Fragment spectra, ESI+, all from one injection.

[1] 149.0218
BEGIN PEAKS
(45.0341 : 18.04)
(55.0188 : 6.26)
(56.0497 : 5.28)
(58.0062 : 2.29)
(60.0805 : 2.48)
(61.0288 : 21.96)
(65.0391 : 47.24) "C5H5+"
(68.9977 : 8.83) "C3HO2+"
(84.0445 : 35.33)
(87.0445 : 6.73)
(91.0375 : 6.03)
(93.0329 : 19.81) "C6H5O+"
(97.0083 : 24.62)
(102.0908 : 9.11)
(105.0049 : 2.80)
(107.9648 : 2.34)
(111.0442 : 5.33)
(113.9640 : 12.05)
(119.0357 : 5.98)
(121.0284 : 100.00) "C7H5O2+"
(122.0333 : 5.51)
(123.0138 : 15.70)
(125.0019 : 7.90)
(130.9814 : 5.80)
(146.0297 : 3.74)
(149.0228 : 83.11) "C8H5O3+ (precursor)"
END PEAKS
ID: The ion is C8H5O3+. (p = 0.97). Elutes at 52 s.

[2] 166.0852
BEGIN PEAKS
(65.0383 : 3.00)
(79.0536 : 2.13)
(80.9450 : 3.33)
(93.0331 : 2.23)
(98.9552 : 1.88)
(103.0546 : 13.23) "C8H7+"
(104.0582 : 1.32)
(107.0497 : 3.27)
(110.0086 : 1.23)
(114.9711 : 1.34)
(116.9662 : 8.17)
(118.0348 : 1.51)
(120.0809 : 100.00) "C8H10N+"
(121.0282 : 13.54) "C7H5O2+"
(126.9514 : 1.12)
(130.9824 : 3.34)
(131.0497 : 1.22)
(134.9761 : 1.56)
(138.9863 : 1.08)
(139.9820 : 2.85)
(144.9617 : 3.79)
(146.0309 : 2.32)
(149.0233 : 93.21)
(150.0268 : 7.35)
(154.9688 : 1.50)
END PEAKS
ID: C9H12NO2+; most likely C9H11NO2 as [M+H]+. No structure assigned. (p = 1.00). Elutes at 70 s.
Chance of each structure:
  Phenylalanine, NC(Cc1ccccc1)C(=O)O as [M+H]+ (15%)
  Cinnamic acid, O=C(O)C=Cc1ccccc1 as [M+NH4]+ (12%)
  something else (73%)

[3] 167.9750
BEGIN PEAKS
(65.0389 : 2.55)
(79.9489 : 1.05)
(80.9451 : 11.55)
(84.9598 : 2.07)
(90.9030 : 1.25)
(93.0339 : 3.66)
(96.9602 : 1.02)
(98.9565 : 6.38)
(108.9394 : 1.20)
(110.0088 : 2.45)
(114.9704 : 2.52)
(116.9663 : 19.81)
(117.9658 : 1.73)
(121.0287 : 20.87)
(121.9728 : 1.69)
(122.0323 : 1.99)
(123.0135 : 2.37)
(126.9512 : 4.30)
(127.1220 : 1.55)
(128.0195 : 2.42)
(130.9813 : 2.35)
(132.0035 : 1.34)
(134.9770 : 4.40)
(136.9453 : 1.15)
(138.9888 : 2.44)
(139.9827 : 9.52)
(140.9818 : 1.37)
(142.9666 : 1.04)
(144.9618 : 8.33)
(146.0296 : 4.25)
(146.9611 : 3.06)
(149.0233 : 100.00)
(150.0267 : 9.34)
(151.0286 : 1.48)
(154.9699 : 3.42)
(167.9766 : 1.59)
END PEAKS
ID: Unassigned. Elutes at 112 s.

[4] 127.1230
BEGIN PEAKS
(46.0657 : 11.61) "C2H8N+"
(55.0543 : 68.65) "C4H7+"
(57.0703 : 53.86) "C4H9+"
(68.0503 : 4.93) "C4H6N+"
(72.0808 : 100.00) "C4H10N+"
(81.0689 : 4.09) "C6H9+"
(83.0857 : 6.95) "C6H11+"
(87.0038 : 3.96)
(95.0126 : 16.09)
(100.0748 : 5.58)
(120.0250 : 6.29)
(127.1235 : 32.06) "C7H15N2+ (precursor)"
END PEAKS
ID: C7H15N2+; most likely C7H14N2 as [M+H]+. No structure assigned. (p = 0.93). Elutes at 322 s.
Chance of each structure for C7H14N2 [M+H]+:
  N'-butyl-N-ethylmethanediimine, CCCCN=C=NCC (6%)
  CCN=C=NCC(C)C (in silico) (6%)
  N-butan-2-ylidene-N'-ethylmethanimidamide, CCN=CN=C(C)CC (3%)
  N'-tert-butyl-N-ethylmethanediimine, CCN=C=NC(C)(C)C (3%)
  something else (82%)

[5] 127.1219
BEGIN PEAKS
(55.0544 : 65.82) "C4H7+"
(57.0702 : 78.27) "C4H9+"
(67.9957 : 4.93)
(72.0806 : 100.00) "C4H10N+"
(82.0650 : 6.65) "C5H8N+"
(84.0808 : 5.08) "C5H10N+"
(86.0062 : 11.21)
(93.0202 : 6.05)
(95.0117 : 12.41)
(97.0069 : 12.41)
(104.0190 : 11.81)
(112.0981 : 5.08)
(122.0173 : 10.09)
(127.1238 : 34.59) "C7H15N2+ (precursor)"
END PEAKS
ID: C7H15N2+; most likely C7H14N2 as [M+H]+. No structure assigned. (p = 0.92). Elutes at 332 s.
Chance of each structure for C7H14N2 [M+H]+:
  N'-butyl-N-ethylmethanediimine, CCCCN=C=NCC (6%)
  CCN=C=NCC(C)C (in silico) (6%)
  N-butan-2-ylidene-N'-ethylmethanimidamide, CCN=CN=C(C)CC (3%)
  N'-tert-butyl-N-ethylmethanediimine, CCN=C=NC(C)(C)C (3%)
  something else (82%)

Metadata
Organism or sample type: Taonia atomaria
MS platform: LCMS-qTOF
Preparation in this study: Algal surface extracted for 5 seconds with methanol; analysed by LC-qTOF mass spectrometry.
Material: algal surface extract
Extract: methanol, 5 s surface rinse
Study: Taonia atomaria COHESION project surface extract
